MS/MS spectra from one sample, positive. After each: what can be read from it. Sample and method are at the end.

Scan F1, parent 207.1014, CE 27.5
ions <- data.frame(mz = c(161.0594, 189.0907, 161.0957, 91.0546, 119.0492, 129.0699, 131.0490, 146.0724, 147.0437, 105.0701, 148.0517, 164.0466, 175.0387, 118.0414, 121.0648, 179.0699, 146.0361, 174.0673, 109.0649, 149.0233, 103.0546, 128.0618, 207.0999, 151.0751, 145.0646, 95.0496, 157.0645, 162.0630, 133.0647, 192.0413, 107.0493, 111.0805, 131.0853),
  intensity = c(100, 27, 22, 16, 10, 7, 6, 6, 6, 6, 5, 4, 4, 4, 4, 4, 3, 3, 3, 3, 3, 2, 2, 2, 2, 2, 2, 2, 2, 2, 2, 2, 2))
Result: The ion is C12H15O3+. Likely class: Benzofurans. (p = 1.00).
Annotated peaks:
- 91.0546 C7H7+
- 105.0701 C8H9+
- 119.0492 C8H7O+
- 129.0699 C10H9+
- 131.0490 C9H7O+
- 147.0437 C9H7O2+
- 161.0594 C10H9O2+
- 161.0957 C11H13O+
- 189.0907 C12H13O2+
- 207.0999 precursor

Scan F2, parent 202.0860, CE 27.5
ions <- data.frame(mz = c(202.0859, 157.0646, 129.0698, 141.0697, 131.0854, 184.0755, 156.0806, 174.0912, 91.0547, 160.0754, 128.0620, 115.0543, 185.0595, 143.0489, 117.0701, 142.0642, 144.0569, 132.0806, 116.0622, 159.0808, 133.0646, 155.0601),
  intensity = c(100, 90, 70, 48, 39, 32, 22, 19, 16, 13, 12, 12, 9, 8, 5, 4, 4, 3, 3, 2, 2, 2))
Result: Precursor ion composition C12H12NO2+; no structure assigned.
Annotated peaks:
- 91.0547 C7H7+
- 115.0543 C9H7+
- 117.0701 C9H9+
- 128.0620 C10H8+•
- 129.0698 C10H9+
- 131.0854 C10H11+
- 141.0697 C11H9+
- 143.0489 C10H7O+
- 156.0806 C11H10N+
- 157.0646 C11H9O+
- 160.0754 C10H10NO+
- 174.0912 C11H12NO+
- 184.0755 C12H10NO+
- 185.0595 C12H9O2+
- 202.0859 precursor

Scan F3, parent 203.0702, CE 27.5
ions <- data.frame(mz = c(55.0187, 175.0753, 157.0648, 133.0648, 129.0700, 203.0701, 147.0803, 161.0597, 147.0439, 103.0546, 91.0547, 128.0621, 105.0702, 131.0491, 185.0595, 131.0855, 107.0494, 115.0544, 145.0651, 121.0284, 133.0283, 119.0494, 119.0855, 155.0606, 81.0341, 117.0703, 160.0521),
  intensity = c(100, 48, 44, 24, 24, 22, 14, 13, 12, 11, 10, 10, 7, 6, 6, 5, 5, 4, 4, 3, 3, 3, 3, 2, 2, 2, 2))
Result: The ion is C12H11O3+. (p = 1.00).
Annotated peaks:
- 55.0187 C3H3O+
- 91.0547 C7H7+
- 103.0546 C8H7+
- 105.0702 C8H9+
- 107.0494 C7H7O+
- 115.0544 C9H7+
- 129.0700 C10H9+
- 131.0491 C9H7O+
- 131.0855 C10H11+
- 133.0648 C9H9O+
- 145.0651 C10H9O+
- 147.0439 C9H7O2+
- 147.0803 C10H11O+
- 157.0648 C11H9O+
- 161.0597 C10H9O2+
- 175.0753 C11H11O2+
- 185.0595 C12H9O2+
- 203.0701 precursor

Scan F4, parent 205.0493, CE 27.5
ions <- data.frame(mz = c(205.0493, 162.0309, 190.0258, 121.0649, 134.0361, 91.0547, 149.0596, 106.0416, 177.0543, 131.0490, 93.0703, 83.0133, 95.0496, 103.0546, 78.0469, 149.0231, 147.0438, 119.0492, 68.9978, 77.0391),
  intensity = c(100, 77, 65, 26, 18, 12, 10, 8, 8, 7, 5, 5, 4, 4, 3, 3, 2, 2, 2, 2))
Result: The ion is C11H9O4+. (p = 1.00).
Annotated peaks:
- 83.0133 C4H3O2+
- 91.0547 C7H7+
- 103.0546 C8H7+
- 106.0416 C7H6O+•
- 121.0649 C8H9O+
- 131.0490 C9H7O+
- 134.0361 C8H6O2+•
- 149.0596 C9H9O2+
- 162.0309 C9H6O3+•
- 177.0543 C10H9O3+
- 190.0258 C10H6O4+•
- 205.0493 precursor

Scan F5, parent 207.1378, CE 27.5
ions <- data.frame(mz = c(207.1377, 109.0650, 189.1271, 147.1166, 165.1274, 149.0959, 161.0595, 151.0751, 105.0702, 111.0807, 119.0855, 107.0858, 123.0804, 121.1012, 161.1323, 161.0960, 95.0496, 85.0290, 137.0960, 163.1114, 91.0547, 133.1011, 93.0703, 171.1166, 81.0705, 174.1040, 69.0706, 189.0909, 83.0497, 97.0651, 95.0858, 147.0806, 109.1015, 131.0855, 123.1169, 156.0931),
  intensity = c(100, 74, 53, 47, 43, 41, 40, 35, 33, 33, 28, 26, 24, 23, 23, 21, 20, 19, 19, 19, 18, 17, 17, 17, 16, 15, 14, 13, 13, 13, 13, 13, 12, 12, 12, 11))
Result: The ion is C13H19O2+. (p = 1.00).
Annotated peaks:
- 69.0706 C5H9+
- 81.0705 C6H9+
- 83.0497 C5H7O+
- 85.0290 C4H5O2+
- 91.0547 C7H7+
- 93.0703 C7H9+
- 95.0496 C6H7O+
- 95.0858 C7H11+
- 97.0651 C6H9O+
- 105.0702 C8H9+
- 107.0858 C8H11+
- 109.0650 C7H9O+
- 109.1015 C8H13+
- 111.0807 C7H11O+
- 119.0855 C9H11+
- 121.1012 C9H13+
- 123.0804 C8H11O+
- 123.1169 C9H15+
- 131.0855 C10H11+
- 133.1011 C10H13+
- 137.0960 C9H13O+
- 147.0806 C10H11O+
- 147.1166 C11H15+
- 149.0959 C10H13O+
- 151.0751 C9H11O2+
- 156.0931 C12H12+•
- 161.0960 C11H13O+
- 161.1323 C12H17+
- 163.1114 C11H15O+
- 165.1274 C11H17O+
- 171.1166 C13H15+
- 174.1040 C12H14O+•
- 189.1271 C13H17O+
- 207.1377 precursor
Ranked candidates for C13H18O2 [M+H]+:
- 4-Oxo-b-ionone, CC(=O)C=CC1=C(C)C(=O)CCC1(C)C: 6%
- CC1=CCC2(O1)C(C)=CC(=O)CC2(C)C: 4%
- 3,5,5-trimethyl-4-[(E)-3-oxobut-1-enyl]cyclohex-3-en-1-one, CC(=O)C=CC1=C(C)CC(=O)CC1(C)C: 4%
- none of these: 86%

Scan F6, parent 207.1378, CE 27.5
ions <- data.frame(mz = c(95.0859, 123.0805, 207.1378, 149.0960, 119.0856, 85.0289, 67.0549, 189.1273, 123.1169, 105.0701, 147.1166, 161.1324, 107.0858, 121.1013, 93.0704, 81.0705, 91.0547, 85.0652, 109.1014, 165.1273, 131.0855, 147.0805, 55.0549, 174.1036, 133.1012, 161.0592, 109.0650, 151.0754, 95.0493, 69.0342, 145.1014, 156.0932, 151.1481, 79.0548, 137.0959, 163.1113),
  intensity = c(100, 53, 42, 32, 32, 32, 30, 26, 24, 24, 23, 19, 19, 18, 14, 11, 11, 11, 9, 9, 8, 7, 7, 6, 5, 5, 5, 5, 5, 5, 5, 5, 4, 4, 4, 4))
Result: The ion is C13H19O2+. (p = 1.00).
Annotated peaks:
- 55.0549 C4H7+
- 67.0549 C5H7+
- 69.0342 C4H5O+
- 79.0548 C6H7+
- 81.0705 C6H9+
- 85.0289 C4H5O2+
- 85.0652 C5H9O+
- 91.0547 C7H7+
- 93.0704 C7H9+
- 95.0493 C6H7O+
- 95.0859 C7H11+
- 105.0701 C8H9+
- 107.0858 C8H11+
- 109.0650 C7H9O+
- 109.1014 C8H13+
- 119.0856 C9H11+
- 121.1013 C9H13+
- 123.0805 C8H11O+
- 123.1169 C9H15+
- 131.0855 C10H11+
- 133.1012 C10H13+
- 137.0959 C9H13O+
- 145.1014 C11H13+
- 147.0805 C10H11O+
- 147.1166 C11H15+
- 149.0960 C10H13O+
- 151.0754 C9H11O2+
- 151.1481 C11H19+
- 161.1324 C12H17+
- 165.1273 C11H17O+
- 189.1273 C13H17O+
- 207.1378 precursor
Ranked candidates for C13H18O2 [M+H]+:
- 4-Oxo-b-ionone, CC(=O)C=CC1=C(C)C(=O)CCC1(C)C: 8%
- 3,5,5-trimethyl-4-[(E)-3-oxobut-1-enyl]cyclohex-2-en-1-one, CC(=O)C=CC1C(C)=CC(=O)CC1(C)C: 5%
- none of these: 87%

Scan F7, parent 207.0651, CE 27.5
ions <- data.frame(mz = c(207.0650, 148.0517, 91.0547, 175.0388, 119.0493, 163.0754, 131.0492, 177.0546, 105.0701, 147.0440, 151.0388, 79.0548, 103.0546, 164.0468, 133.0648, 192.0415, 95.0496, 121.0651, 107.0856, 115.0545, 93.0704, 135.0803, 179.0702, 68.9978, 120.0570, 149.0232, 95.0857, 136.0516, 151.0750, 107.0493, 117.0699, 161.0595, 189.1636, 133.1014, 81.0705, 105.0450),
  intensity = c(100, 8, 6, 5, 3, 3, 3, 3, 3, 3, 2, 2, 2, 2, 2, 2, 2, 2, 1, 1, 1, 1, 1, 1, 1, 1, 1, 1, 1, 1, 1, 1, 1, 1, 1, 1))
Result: Likely formula C11H10O4 ([M+H]+, ion C11H11O4+). (p = 0.93).
Annotated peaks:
- 68.9978 C3HO2+
- 79.0548 C6H7+
- 91.0547 C7H7+
- 93.0704 C7H9+
- 95.0496 C6H7O+
- 103.0546 C8H7+
- 105.0701 C8H9+
- 107.0493 C7H7O+
- 107.0856 C8H11+
- 115.0545 C9H7+
- 117.0699 C9H9+
- 119.0493 C8H7O+
- 120.0570 C8H8O+•
- 121.0651 C8H9O+
- 131.0492 C9H7O+
- 133.0648 C9H9O+
- 135.0803 C9H11O+
- 136.0516 C8H8O2+•
- 147.0440 C9H7O2+
- 148.0517 C9H8O2+•
- 149.0232 C8H5O3+
- 151.0388 C8H7O3+
- 151.0750 C9H11O2+
- 161.0595 C10H9O2+
- 163.0754 C10H11O2+
- 164.0468 C9H8O3+•
- 175.0388 C10H7O3+
- 177.0546 C10H9O3+
- 179.0702 C10H11O3+
- 192.0415 C10H8O4+•
- 207.0650 precursor

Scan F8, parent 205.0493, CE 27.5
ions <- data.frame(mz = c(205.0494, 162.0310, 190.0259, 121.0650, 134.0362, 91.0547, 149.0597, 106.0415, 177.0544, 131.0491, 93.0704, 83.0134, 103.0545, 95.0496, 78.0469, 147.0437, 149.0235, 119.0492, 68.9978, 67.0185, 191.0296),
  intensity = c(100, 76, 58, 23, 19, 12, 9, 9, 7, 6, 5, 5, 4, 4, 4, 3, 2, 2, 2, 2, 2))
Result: The ion is C11H9O4+. (p = 1.00).
Annotated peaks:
- 83.0134 C4H3O2+
- 91.0547 C7H7+
- 103.0545 C8H7+
- 106.0415 C7H6O+•
- 121.0650 C8H9O+
- 131.0491 C9H7O+
- 134.0362 C8H6O2+•
- 149.0597 C9H9O2+
- 162.0310 C9H6O3+•
- 177.0544 C10H9O3+
- 190.0259 C10H6O4+•
- 205.0494 precursor

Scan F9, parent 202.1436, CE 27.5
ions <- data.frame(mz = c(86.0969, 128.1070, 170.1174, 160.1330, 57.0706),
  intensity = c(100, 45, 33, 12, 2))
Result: Likely formula C10H19NO3 ([M+H]+, ion C10H20NO3+). Likely class: Carboxylic acids and derivatives. (p = 0.98).
Annotated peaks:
- 86.0969 C5H12N+
- 128.1070 C7H14NO+
- 160.1330 C8H18NO2+
- 170.1174 C9H16NO2+

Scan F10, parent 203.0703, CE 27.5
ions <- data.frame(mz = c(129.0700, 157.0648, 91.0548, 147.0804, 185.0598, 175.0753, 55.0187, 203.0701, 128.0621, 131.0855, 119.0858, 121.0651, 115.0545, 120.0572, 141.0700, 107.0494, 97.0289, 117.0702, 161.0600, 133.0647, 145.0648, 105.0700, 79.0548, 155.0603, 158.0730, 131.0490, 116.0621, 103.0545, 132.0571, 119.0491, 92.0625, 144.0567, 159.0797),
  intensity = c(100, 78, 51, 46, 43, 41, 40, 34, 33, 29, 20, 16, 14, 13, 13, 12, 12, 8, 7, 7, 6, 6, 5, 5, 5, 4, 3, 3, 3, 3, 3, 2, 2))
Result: The ion is C12H11O3+. (p = 1.00).
Annotated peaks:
- 55.0187 C3H3O+
- 79.0548 C6H7+
- 91.0548 C7H7+
- 97.0289 C5H5O2+
- 105.0700 C8H9+
- 107.0494 C7H7O+
- 115.0545 C9H7+
- 117.0702 C9H9+
- 119.0858 C9H11+
- 120.0572 C8H8O+•
- 121.0651 C8H9O+
- 128.0621 C10H8+•
- 129.0700 C10H9+
- 131.0855 C10H11+
- 133.0647 C9H9O+
- 141.0700 C11H9+
- 145.0648 C10H9O+
- 147.0804 C10H11O+
- 157.0648 C11H9O+
- 161.0600 C10H9O2+
- 175.0753 C11H11O2+
- 185.0598 C12H9O2+
- 203.0701 precursor

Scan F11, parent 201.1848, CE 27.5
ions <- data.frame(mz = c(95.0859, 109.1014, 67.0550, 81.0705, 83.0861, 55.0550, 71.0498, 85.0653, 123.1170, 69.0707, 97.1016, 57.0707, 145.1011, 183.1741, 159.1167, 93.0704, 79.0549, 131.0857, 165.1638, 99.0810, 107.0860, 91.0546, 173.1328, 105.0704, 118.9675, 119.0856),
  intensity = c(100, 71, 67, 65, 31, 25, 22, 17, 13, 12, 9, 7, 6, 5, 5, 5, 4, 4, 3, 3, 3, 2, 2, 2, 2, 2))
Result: The ion is C12H25O2+. (p = 1.00).
Annotated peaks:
- 55.0550 C4H7+
- 57.0707 C4H9+
- 67.0550 C5H7+
- 69.0707 C5H9+
- 71.0498 C4H7O+
- 79.0549 C6H7+
- 81.0705 C6H9+
- 83.0861 C6H11+
- 85.0653 C5H9O+
- 93.0704 C7H9+
- 95.0859 C7H11+
- 97.1016 C7H13+
- 109.1014 C8H13+
- 123.1170 C9H15+
- 183.1741 C12H23O+

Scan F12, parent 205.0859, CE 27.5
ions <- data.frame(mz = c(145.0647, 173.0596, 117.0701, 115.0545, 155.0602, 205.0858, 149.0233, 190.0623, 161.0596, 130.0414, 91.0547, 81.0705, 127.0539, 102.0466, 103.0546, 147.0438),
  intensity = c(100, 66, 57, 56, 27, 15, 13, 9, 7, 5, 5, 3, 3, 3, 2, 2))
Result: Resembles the [M+H-H2O]+ spectrum of Sinapyl alcohol (COc1cc(C=CCO)cc(OC)c1O, m/z 193.0859); the precursor differs by +C. (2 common, 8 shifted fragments) Ion formula C12H13O3+. Treat the relationship as a lead only. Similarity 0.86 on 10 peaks.
Annotated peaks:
- 91.0547 C7H7+
- 103.0546 C8H7+
- 115.0545 C9H7+
- 117.0701 C9H9+
- 127.0539 C10H7+
- 145.0647 C10H9O+
- 161.0596 C10H9O2+
- 173.0596 C11H9O2+
- 205.0858 precursor

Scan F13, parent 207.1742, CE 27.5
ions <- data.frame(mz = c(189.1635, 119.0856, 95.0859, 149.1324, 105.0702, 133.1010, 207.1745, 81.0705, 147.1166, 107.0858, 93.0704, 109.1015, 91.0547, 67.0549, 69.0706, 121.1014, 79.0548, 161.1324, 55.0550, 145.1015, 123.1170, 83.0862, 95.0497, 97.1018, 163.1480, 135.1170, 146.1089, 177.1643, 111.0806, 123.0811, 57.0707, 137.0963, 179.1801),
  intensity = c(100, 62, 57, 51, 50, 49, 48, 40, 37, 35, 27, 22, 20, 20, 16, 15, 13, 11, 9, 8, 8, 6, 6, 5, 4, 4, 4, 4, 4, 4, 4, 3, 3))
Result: The ion is C14H23O+. (p = 1.00).
Annotated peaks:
- 55.0550 C4H7+
- 67.0549 C5H7+
- 69.0706 C5H9+
- 79.0548 C6H7+
- 81.0705 C6H9+
- 83.0862 C6H11+
- 91.0547 C7H7+
- 93.0704 C7H9+
- 95.0497 C6H7O+
- 95.0859 C7H11+
- 97.1018 C7H13+
- 105.0702 C8H9+
- 107.0858 C8H11+
- 109.1015 C8H13+
- 119.0856 C9H11+
- 121.1014 C9H13+
- 123.1170 C9H15+
- 133.1010 C10H13+
- 135.1170 C10H15+
- 145.1015 C11H13+
- 147.1166 C11H15+
- 149.1324 C11H17+
- 161.1324 C12H17+
- 163.1480 C12H19+
- 177.1643 C13H21+
- 189.1635 C14H21+
- 207.1745 precursor
Ranked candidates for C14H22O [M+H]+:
- alpha-Irone, CC(=O)C=CC1C(C)=CCC(C)C1(C)C: 10%
- none of these: 90%

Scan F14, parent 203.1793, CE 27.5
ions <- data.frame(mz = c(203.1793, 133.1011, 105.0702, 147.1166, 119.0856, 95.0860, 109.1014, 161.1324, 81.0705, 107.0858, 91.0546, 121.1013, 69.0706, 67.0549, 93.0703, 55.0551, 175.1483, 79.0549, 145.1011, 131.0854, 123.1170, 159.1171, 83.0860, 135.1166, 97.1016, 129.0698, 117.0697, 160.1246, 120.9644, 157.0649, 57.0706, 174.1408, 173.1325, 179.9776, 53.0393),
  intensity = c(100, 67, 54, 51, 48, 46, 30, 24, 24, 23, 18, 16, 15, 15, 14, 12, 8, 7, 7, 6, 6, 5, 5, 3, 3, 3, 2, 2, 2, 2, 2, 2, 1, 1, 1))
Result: The ion is C15H23+. (p = 1.00).
Annotated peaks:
- 55.0551 C4H7+
- 67.0549 C5H7+
- 69.0706 C5H9+
- 79.0549 C6H7+
- 81.0705 C6H9+
- 83.0860 C6H11+
- 91.0546 C7H7+
- 93.0703 C7H9+
- 95.0860 C7H11+
- 97.1016 C7H13+
- 105.0702 C8H9+
- 107.0858 C8H11+
- 109.1014 C8H13+
- 119.0856 C9H11+
- 121.1013 C9H13+
- 123.1170 C9H15+
- 131.0854 C10H11+
- 133.1011 C10H13+
- 135.1166 C10H15+
- 145.1011 C11H13+
- 147.1166 C11H15+
- 159.1171 C12H15+
- 161.1324 C12H17+
- 175.1483 C13H19+
- 203.1793 precursor

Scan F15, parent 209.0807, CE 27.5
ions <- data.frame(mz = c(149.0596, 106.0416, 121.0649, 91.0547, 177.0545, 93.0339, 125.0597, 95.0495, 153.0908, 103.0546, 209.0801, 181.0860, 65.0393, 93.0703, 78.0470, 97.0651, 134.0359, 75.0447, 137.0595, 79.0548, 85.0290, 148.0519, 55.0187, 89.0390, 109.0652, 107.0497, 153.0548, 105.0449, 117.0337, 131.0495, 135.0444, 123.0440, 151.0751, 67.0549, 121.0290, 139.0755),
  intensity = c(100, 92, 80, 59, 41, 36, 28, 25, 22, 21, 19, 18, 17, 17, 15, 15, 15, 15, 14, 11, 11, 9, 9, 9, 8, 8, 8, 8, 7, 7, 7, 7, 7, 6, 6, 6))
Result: The ion is C11H13O4+. (p = 1.00).
Annotated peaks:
- 55.0187 C3H3O+
- 65.0393 C5H5+
- 67.0549 C5H7+
- 75.0447 C3H7O2+
- 78.0470 C6H6+•
- 79.0548 C6H7+
- 85.0290 C4H5O2+
- 89.0390 C7H5+
- 91.0547 C7H7+
- 93.0339 C6H5O+
- 93.0703 C7H9+
- 95.0495 C6H7O+
- 97.0651 C6H9O+
- 103.0546 C8H7+
- 106.0416 C7H6O+•
- 107.0497 C7H7O+
- 109.0652 C7H9O+
- 117.0337 C8H5O+
- 121.0290 C7H5O2+
- 121.0649 C8H9O+
- 123.0440 C7H7O2+
- 125.0597 C7H9O2+
- 131.0495 C9H7O+
- 134.0359 C8H6O2+•
- 135.0444 C8H7O2+
- 137.0595 C8H9O2+
- 139.0755 C8H11O2+
- 149.0596 C9H9O2+
- 151.0751 C9H11O2+
- 153.0548 C8H9O3+
- 153.0908 C9H13O2+
- 177.0545 C10H9O3+
- 181.0860 C10H13O3+
- 209.0801 precursor

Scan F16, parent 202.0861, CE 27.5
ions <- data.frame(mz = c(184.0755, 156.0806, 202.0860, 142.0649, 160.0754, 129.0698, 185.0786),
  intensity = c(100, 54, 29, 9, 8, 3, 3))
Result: Formula C12H11NO2 ([M+H]+), rings plus double bonds: 8. No structure assigned.
Annotated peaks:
- 142.0649 C10H8N+
- 156.0806 C11H10N+
- 160.0754 C10H10NO+
- 184.0755 C12H10NO+
- 202.0860 precursor

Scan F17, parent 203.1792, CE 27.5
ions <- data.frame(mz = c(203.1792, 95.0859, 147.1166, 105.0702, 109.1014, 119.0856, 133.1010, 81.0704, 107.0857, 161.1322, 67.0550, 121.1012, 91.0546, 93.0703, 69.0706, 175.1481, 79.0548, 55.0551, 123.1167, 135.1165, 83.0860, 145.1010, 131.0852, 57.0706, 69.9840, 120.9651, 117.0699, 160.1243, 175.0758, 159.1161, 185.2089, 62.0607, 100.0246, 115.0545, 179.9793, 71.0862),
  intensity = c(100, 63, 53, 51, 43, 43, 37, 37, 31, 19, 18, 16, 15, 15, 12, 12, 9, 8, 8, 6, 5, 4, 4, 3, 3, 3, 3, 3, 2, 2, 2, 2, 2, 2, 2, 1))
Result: The ion is C15H23+. (p = 1.00).
Annotated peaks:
- 55.0551 C4H7+
- 57.0706 C4H9+
- 67.0550 C5H7+
- 69.0706 C5H9+
- 79.0548 C6H7+
- 81.0704 C6H9+
- 83.0860 C6H11+
- 91.0546 C7H7+
- 93.0703 C7H9+
- 95.0859 C7H11+
- 105.0702 C8H9+
- 107.0857 C8H11+
- 109.1014 C8H13+
- 117.0699 C9H9+
- 119.0856 C9H11+
- 121.1012 C9H13+
- 123.1167 C9H15+
- 131.0852 C10H11+
- 133.1010 C10H13+
- 135.1165 C10H15+
- 145.1010 C11H13+
- 147.1166 C11H15+
- 161.1322 C12H17+
- 175.1481 C13H19+
- 203.1792 precursor

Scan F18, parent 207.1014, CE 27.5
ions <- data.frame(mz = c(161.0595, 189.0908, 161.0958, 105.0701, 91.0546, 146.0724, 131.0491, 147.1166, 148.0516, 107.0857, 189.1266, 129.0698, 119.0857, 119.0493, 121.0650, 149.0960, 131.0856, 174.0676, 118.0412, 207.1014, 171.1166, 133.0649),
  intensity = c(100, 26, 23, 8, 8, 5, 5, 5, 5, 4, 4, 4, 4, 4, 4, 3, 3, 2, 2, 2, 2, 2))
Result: Likely formula C12H14O3 ([M+H]+, ion C12H15O3+). (p = 0.95).
Annotated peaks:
- 91.0546 C7H7+
- 105.0701 C8H9+
- 107.0857 C8H11+
- 129.0698 C10H9+
- 131.0491 C9H7O+
- 161.0595 C10H9O2+
- 161.0958 C11H13O+
- 189.0908 C12H13O2+
- 207.1014 precursor
Ranked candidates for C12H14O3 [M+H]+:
- COc1cc(CCCO)cc2ccoc12: 43%
- none of these: 57%

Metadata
Species named by the depositors: Clematis chinensis
Acquired on: Q Exactive
Dataset: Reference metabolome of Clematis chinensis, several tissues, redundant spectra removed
